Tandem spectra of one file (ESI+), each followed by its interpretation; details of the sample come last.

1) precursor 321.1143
279.1043;999 "C18H15O3+ (loss of C2H2O)"
303.1041;215 "C20H15O3+ (loss of H2O)"
275.1083;200 "C19H15O2+ (loss of CH2O2)"
280.1069;158
260.0845;94
264.0801;90
232.0896;76
306.0904;70
304.1065;60
321.1134;57 "precursor"
261.0911;54 "C18H13O2+ (loss of C2H4O2)"
278.0942;47
276.1102;41
290.0954;40
289.0865;33
262.0981;30
236.0826;29
288.0778;29
What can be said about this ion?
Best ion formula, uncertain: C20H17O4+. (p = 0.77). Eluted at 3.8 min.

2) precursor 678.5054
537.4885;999 "C34H65O4+"
538.4908;445
535.4734;216 "C34H63O4+"
268.2650;111 "C17H34NO+"
536.4753;67
539.4862;66
313.2723;60 "C19H37O3+"
299.2544;55 "C18H35O3+"
95.0823;38
254.2461;34
282.2856;31
109.1014;30
123.1159;26
314.2663;22
221.2203;21
Identity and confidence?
C36H73NO8P+; most likely C36H72NO8P as [M+H]+. No structure assigned. Likely class: Glycerophospholipids. (p = 0.98). Eluted at 6.0 min.

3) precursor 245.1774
107.0840;999 "C8H11+"
109.0654;933 "C7H9O+"
95.0823;868
93.0657;842
105.0679;717 "C8H9+"
91.0530;655 "C7H7+"
121.1011;534 "C9H13+"
97.0619;329
131.0814;301
147.1149;296 "C11H15+ (loss of C2H10O4)"
165.1277;294 "C11H17O+ (loss of C2H8O3)"
119.0811;230
145.0958;214
108.0869;202
106.0718;185
123.0876;153
135.1032;134 "C6H15O3+"
94.0688;99
Annotation?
Composition C13H25O4+; not identified further. This ion alone may not settle the call. (p = 0.94). Eluted at 3.0 min.

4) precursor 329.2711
311.2578;999 "C19H35O3+ (loss of H2O)"
95.0838;646 "C7H11+"
237.2211;588 "C16H29O+ (loss of C3H8O3)"
121.1002;554 "C9H13+"
109.1007;399 "C8H13+"
107.0840;399 "C8H11+"
135.1152;395 "C10H15+"
219.2127;381 "C16H27+"
93.0672;313
312.2658;250
149.1331;178 "C11H17+"
220.2154;161
97.0983;151
123.1132;143
238.2240;125
122.1035;76
125.0944;65 "C8H13O+"
91.0527;59 "C7H7+"
Identity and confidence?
C19H37O4+; most likely C19H36O4 as [M+H]+. No structure assigned. Likely class: Glycerolipids. (p = 0.99). Eluted at 4.8 min.

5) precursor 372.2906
337.2533;999 "C24H33O+ (loss of H2O + NH3)"
354.2788;723 "C24H36NO+ (loss of H2O)"
319.2433;559 "C24H31+ (loss of 2 H2O + NH3)"
227.1536;284
355.2775;279
213.1633;274 "C16H21+"
209.1327;266
338.2576;262
199.1469;221 "C15H19+"
295.2321;193
255.1783;179
293.2254;140 "C22H29+ (loss of C2H9NO2)"
157.1014;137 "C12H13+"
211.1481;137 "C16H19+"
145.0995;137 "C11H13+"
225.1622;136 "C17H21+"
185.1298;133
105.0693;127
Identity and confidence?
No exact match. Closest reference: glycocholic acid, CC(CCC(=O)NCC(=O)O)C1CCC2C3C(O)CC4CC(O)CCC4(C)C3CC(O)C12C ([M+H-2H2O]+ 430.2952), shifted by -58.0055 (-C2H2O2). That gives C24H38NO2+. Treat the relationship as a lead only. Eluted at 3.0 min.

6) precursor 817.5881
355.2668;999 "C24H35O2+"
356.2697;216
373.2765;168 "C24H37O3+"
374.2797;45
337.2557;40
245.1555;30
357.2746;24
213.1645;24
Which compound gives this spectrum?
Composition C48H81O10+; not identified further. Likely class: Steroids and steroid derivatives. (p = 1.00). Eluted at 3.4 min.
Structure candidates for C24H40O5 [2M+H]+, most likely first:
  cholic acid, CC(CCC(=O)O)C1CCC2C3C(O)CC4CC(O)CCC4(C)C3CC(O)C12C (30%)
  not listed (70%)

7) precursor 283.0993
225.0563;999 "C14H9O3+ (loss of C3H6O)"
197.0609;181 "C13H9O2+ (loss of C4H6O2)"
226.0588;115
169.0632;103 "C12H9O+"
199.0770;75 "C13H11O2+ (loss of C4H4O2)"
223.0757;35
198.0643;33
141.0688;32
Annotation?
C17H15O4+; most likely C17H14O4 as [M+H]+. No structure assigned. (p = 0.92). Eluted at 3.4 min.

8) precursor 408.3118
354.2795;999 "C24H36NO+ (loss of 3 H2O)"
337.2545;942 "C24H33O+ (loss of H9NO3)"
319.2427;489 "C24H31+ (loss of H11NO4)"
355.2796;291
338.2597;253
227.1521;237
213.1624;185 "C16H21+"
295.2335;160
209.1331;159 "C16H17+"
320.2436;149
199.1488;139 "C15H19+"
211.1478;116 "C16H19+"
157.0983;101
185.1320;86 "C14H17+"
225.1639;79
159.1168;78 "C12H15+"
100.0728;77
171.1144;77
Identity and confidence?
C24H42NO4+; most likely C24H41NO4 as [M+H]+. No structure assigned. (p = 0.88). Eluted at 3.1 min.
Structure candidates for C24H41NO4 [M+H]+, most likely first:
  CC(CCC(N)=O)C1CCC2C3C(O)CC4CC(O)CCC4(C)C3CC(O)C12C (45%)
  CC(CCC(=O)O)C1CCC2C3C(O)CC4CC(N)CCC4(C)C3CC(O)C12C (5%)
  not listed (50%)

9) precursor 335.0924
267.0672;999 "C16H11O4+ (loss of C4H4O)"
261.0922;988 "C18H13O2+ (loss of C2H2O3)"
289.0861;967 "C19H13O3+ (loss of CH2O2)"
307.0971;888 "C19H15O4+ (loss of CO)"
291.0999;715 "C19H15O3+ (loss of CO2)"
279.0986;582 "C18H15O3+ (loss of C2O2)"
335.0932;573 "precursor"
292.0789;551
248.0840;523
276.0789;517
249.0872;404
264.0815;397
263.1021;361
317.0841;360 "C20H13O4+ (loss of H2O)"
274.0646;326
246.0706;286
265.0822;264
239.0716;257 "C15H11O3+ (loss of C5H4O2)"
What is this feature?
Composition C20H15O5+; not identified further. (p = 1.00). Eluted at 2.9 min.

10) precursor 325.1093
265.0868;999 "C17H13O3+ (loss of C2H4O2)"
279.1035;590 "C18H15O3+ (loss of CH2O2)"
237.0895;454 "C16H13O2+ (loss of C3H4O3)"
247.0764;438 "C17H11O2+ (loss of C2H6O3)"
261.0930;414 "C18H13O2+ (loss of CH2O2 + H2O)"
283.0989;391 "C17H15O4+ (loss of C2H2O)"
225.0554;368 "C14H9O3+"
264.0812;278
325.1068;249 "precursor"
226.0600;212
266.0907;199
280.1075;137
241.0881;130 "C15H13O3+ (loss of C4H4O2)"
262.1001;129
248.0837;122
224.0861;113
223.0794;103
289.0857;102 "C19H13O3+ (loss of 2 H2O)"
What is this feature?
C19H17O5+; most likely C19H16O5 as [M+H]+. No structure assigned. (p = 0.95). Eluted at 1.8 min.

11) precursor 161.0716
144.0434;999 "C9H6NO+ (loss of NH3)"
118.0636;979 "C8H8N+ (loss of HNCO)"
116.0490;624 "C8H6N+ (loss of CH3NO)"
91.0511;483
117.0551;183
145.0498;171
119.0680;170
89.0373;67 "C7H5+ (loss of C2H4N2O)"
90.0360;29
Best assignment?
C9H9N2O+; most likely C9H8N2O as [M+H]+. No structure assigned. (p = 1.00). Eluted at 1.5 min.
Structure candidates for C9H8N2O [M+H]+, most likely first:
  1H-indole-5-carboxamide, NC(=O)c1ccc2[nH]ccc2c1 (35%)
  1H-indole-3-carboxamide, NC(=O)c1c[nH]c2ccccc12 (14%)
  1H-indole-4-carboxamide, NC(=O)c1cccc2[nH]ccc12 (4%)
  not listed (47%)

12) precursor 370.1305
293.0829;999 "C18H13O4+ (loss of C2H7NO2)"
265.0878;579 "C17H13O3+"
307.0986;546 "C19H15O4+ (loss of CH5NO2)"
311.0931;521 "C18H15O5+ (loss of C2H5NO)"
269.0824;457 "C16H13O4+"
353.1027;266 "C20H17O6+ (loss of NH3)"
335.0931;256 "C20H15O5+ (loss of H2O + NH3)"
294.0844;211
292.0785;131 "C14H14NO6+ (loss of C6H6)"
308.1021;118
317.0819;111 "C20H13O4+ (loss of 2 H2O + NH3)"
291.1007;103 "C19H15O3+ (loss of CH5NO3)"
266.0900;94
312.0956;93
270.0855;77
247.0752;72 "C17H11O2+"
289.0858;66 "C19H13O3+ (loss of CH7NO3)"
354.1064;61
Best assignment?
C20H20NO6+; most likely C20H19NO6 as [M+H]+. No structure assigned. (p = 0.90). Eluted at 1.8 min.

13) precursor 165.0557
135.0432;999 "C8H7O2+ (loss of CH2O)"
107.0462;651
165.0550;348 "precursor"
121.0266;220 "C7H5O2+ (loss of C2H4O)"
91.0504;217
136.0457;119
117.0340;105 "C8H5O+ (loss of CH4O2)"
103.0510;96
105.0343;88 "C7H5O+ (loss of C2H4O2)"
109.0630;81 "C7H9O+ (loss of C2O2)"
119.0456;77
108.0517;74
89.0340;52
163.0395;37
94.0364;35
150.0348;31
125.0592;31
137.0540;30
Which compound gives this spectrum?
Composition C9H9O3+; not identified further. (p = 1.00). Eluted at 2.3 min.

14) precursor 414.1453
264.0933;999
282.1020;373 "C11H16N5O2S+"
249.0690;213 "C12H13N2O2S+"
246.0854;183
198.0430;160
283.1085;158
265.0969;136
211.1430;134 "C11H19N2O2+"
218.1018;120
232.0655;96
234.0763;77
121.0509;71
267.0846;70
217.0867;68
180.0337;67
183.0248;57
366.1314;57
266.0901;56
What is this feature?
C16H24N5O6S+; most likely C16H23N5O6S as [M+H]+. No structure assigned. (p = 0.91). Eluted at 1.7 min.

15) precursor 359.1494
179.0338;999 "C9H7O4+"
305.1194;983 "C20H17O3+ (loss of 3 H2O)"
323.1287;785 "C20H19O4+ (loss of 2 H2O)"
281.1170;737 "C18H17O3+ (loss of C2H6O3)"
277.1234;670 "C19H17O2+ (loss of CH6O4)"
163.0387;483 "C9H7O3+"
263.1053;384 "C18H15O2+ (loss of C2H8O4)"
306.1205;249
295.1327;246 "C19H19O3+ (loss of CH2O2 + H2O)"
262.1017;211
282.1190;205
290.0923;194
324.1309;193
264.1104;187
278.1111;160
279.1110;148
291.1026;143 "C19H15O3+ (loss of CH8O3)"
165.0560;125 "C9H9O3+"
Identity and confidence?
C20H23O6+; most likely C20H22O6 as [M+H]+. No structure assigned. (p = 0.96). Eluted at 1.7 min.
Structure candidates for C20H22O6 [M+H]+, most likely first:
  COc1cccc2c1C(O)C1(O)C=CC3=C(C(=O)CC(C)(O)C3)C1C2O (32%)
  COc1cccc2c1C(O)C1(O)C=CC3=C(C(=O)CC(C)C3O)C1C2O (13%)
  not listed (55%)

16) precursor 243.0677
243.0672;999 "precursor"
228.0419;183
215.0704;41 "C13H11O3+ (loss of CO)"
225.0553;41 "C14H9O3+ (loss of H2O)"
197.0611;34 "C13H9O2+ (loss of CH2O2)"
200.0489;30
229.0463;23
169.0637;20 "C12H9O+ (loss of C2H2O3)"
141.0673;17
241.0518;12
196.0517;9
226.0593;7
170.0680;6
201.0499;5
Annotation?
C14H11O4+; most likely C14H10O4 as [M+H]+. No structure assigned. (p = 0.96). Eluted at 3.7 min.

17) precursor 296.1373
164.0934;999 "C7H10N5+"
121.0628;221
136.0602;112
165.0960;92
197.1275;80 "C10H17N2O2+ (loss of C2HN3O2)"
137.0495;58
296.1379;56 "precursor"
161.0746;52
91.0487;50 "C2H7N2O2+"
95.0842;43 "C7H11+"
124.1089;38
162.0559;33
154.0803;31
165.0057;28
204.0981;25
254.0828;25
166.0676;24
122.0670;22
Annotation?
C12H18N5O4+; most likely C12H17N5O4 as [M+H]+. No structure assigned. (p = 0.98). Eluted at 1.2 min.

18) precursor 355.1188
291.1022;999 "C19H15O3+ (loss of CH2O2 + H2O)"
275.1063;587 "C19H15O2+ (loss of CH4O4)"
279.0987;406 "C18H15O3+ (loss of C2H4O3)"
276.0833;387
293.1145;385 "C19H17O3+ (loss of CH2O3)"
277.0856;318 "C18H13O3+ (loss of C2H6O3)"
278.0918;238
251.1023;235
319.0980;219 "C20H15O4+ (loss of 2 H2O)"
163.0383;204 "C9H7O3+"
247.1087;202 "C18H15O+"
292.1056;182
260.0843;181
305.0848;169
232.0887;152
248.0899;150
253.0858;131 "C16H13O3+"
321.1132;124
Which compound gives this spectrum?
C20H19O6+; most likely C20H18O6 as [M+H]+. No structure assigned. (p = 0.90). Eluted at 1.6 min.
Structure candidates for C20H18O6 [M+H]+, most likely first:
  COc1cccc2c1C(c1ccc3c(c1O)C(=O)CC(C)C3O)OC2=O (8%)
  Donghaecyclinone C, COc1cccc2c1C(=O)OC2c1c(O)ccc2c1C(=O)CC(C)C2O (5%)
  COc1cccc2c1C(O)C13C=CC4=C(C(=O)CC(C)(O)C4)C1(O3)C2=O (4%)
  not listed (83%)

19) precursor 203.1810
105.0686;999 "C8H9+ (loss of C7H14)"
119.0844;876 "C9H11+ (loss of C6H12)"
147.1165;374 "C11H15+ (loss of C4H8)"
95.0825;372
91.0508;298
133.0988;287
145.1008;272 "C11H13+ (loss of C4H10)"
131.0828;167
109.0992;165
93.0672;155
107.0841;146 "C8H11+ (loss of C7H12)"
173.1325;129 "C13H17+ (loss of C2H6)"
121.1002;123 "C9H13+ (loss of C6H10)"
117.0688;97 "C9H9+ (loss of C6H14)"
120.0879;89
161.1318;84 "C12H17+ (loss of C3H6)"
106.0732;75
160.1236;73
Best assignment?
Composition C15H23+; not identified further. (p = 1.00). Eluted at 3.6 min.

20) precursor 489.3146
377.1893;999 "C21H30O4P+"
321.1273;599 "C17H22O4P+"
378.1920;260
265.0653;251
433.2519;189 "C25H38O4P+ (loss of C4H8)"
322.1232;90
189.0281;55
434.2596;55
379.1957;50
266.0664;44
147.1211;35
267.0815;31
267.8089;26
487.3701;26
245.0191;22
Which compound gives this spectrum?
C29H46O4P+; most likely C29H45O4P as [M+H]+. No structure assigned. Likely class: Organic phosphoric acids and derivatives. (p = 0.95). Eluted at 6.2 min.
Structure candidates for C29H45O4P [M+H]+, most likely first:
  bis(2,4-ditert-butylphenyl) methyl phosphate, COP(=O)(Oc1ccc(C(C)(C)C)cc1C(C)(C)C)Oc1ccc(C(C)(C)C)cc1C(C)(C)C (30%)
  Cc1cc(C(C)(C)C)c(OP(=O)(O)Oc2ccc(C(C)(C)C)cc2C(C)(C)C)c(C(C)(C)C)c1 (in silico) (8%)
  not listed (62%)

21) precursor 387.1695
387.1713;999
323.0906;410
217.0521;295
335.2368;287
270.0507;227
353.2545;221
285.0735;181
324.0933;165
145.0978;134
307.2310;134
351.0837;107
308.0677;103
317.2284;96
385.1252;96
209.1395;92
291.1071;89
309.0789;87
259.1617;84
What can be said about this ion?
Unassigned. Eluted at 3.1 min.

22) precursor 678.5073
537.4913;999 "C34H65O4+"
538.4865;562 "C33H64NO4+"
535.4797;323 "C31H68O4P+"
313.2777;198
268.2664;146 "C17H34NO+"
109.0948;111
536.4742;103 "C30H67NO4P+"
539.4886;94
299.2739;68 "C22H35+"
91.0460;64
282.2763;62 "C18H36NO+"
95.0854;60 "C7H11+"
636.1590;51
602.1299;44
548.8613;43
393.2498;36
283.2677;32
What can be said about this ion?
Lipid: PE 31:0 (C36H72NO8P, [M+H]+). Sum composition; the individual chains are not resolved. Eluted at 9.7 min.

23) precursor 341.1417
323.1315;999 "C20H19O4+ (loss of H2O)"
265.0889;738 "C17H13O3+ (loss of C3H8O2)"
266.0935;261
305.1201;253 "C20H17O3+ (loss of 2 H2O)"
324.1349;203
250.0645;120
280.1119;115
273.0936;111 "C19H13O2+ (loss of CH8O3)"
281.1187;96 "C18H17O3+ (loss of C2H4O2)"
306.1232;57
263.1044;54 "C18H15O2+ (loss of C2H6O3)"
251.0726;51 "C16H11O3+ (loss of C4H10O2)"
290.0961;49
291.1021;39
249.0901;35
287.1087;34
288.1149;31
279.0967;31
Annotation?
Composition C20H21O5+; not identified further. (p = 0.90). Eluted at 1.9 min.

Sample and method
Organism or sample type: Streptomyces sp. QL37
Mass spectrometer: microTOF LC
Preparation in this study: Culture extracts diluted 1:10 and analysed by microTOF LC-MS; media controls diluted 1:10 or 1:100.
Sample metadata: genotype: overexpression of lugOIII under ermE promoter; medium: R5 medium
Project: Streptomyces species QL37 standards
Keywords: standards, pure compounds
MassIVE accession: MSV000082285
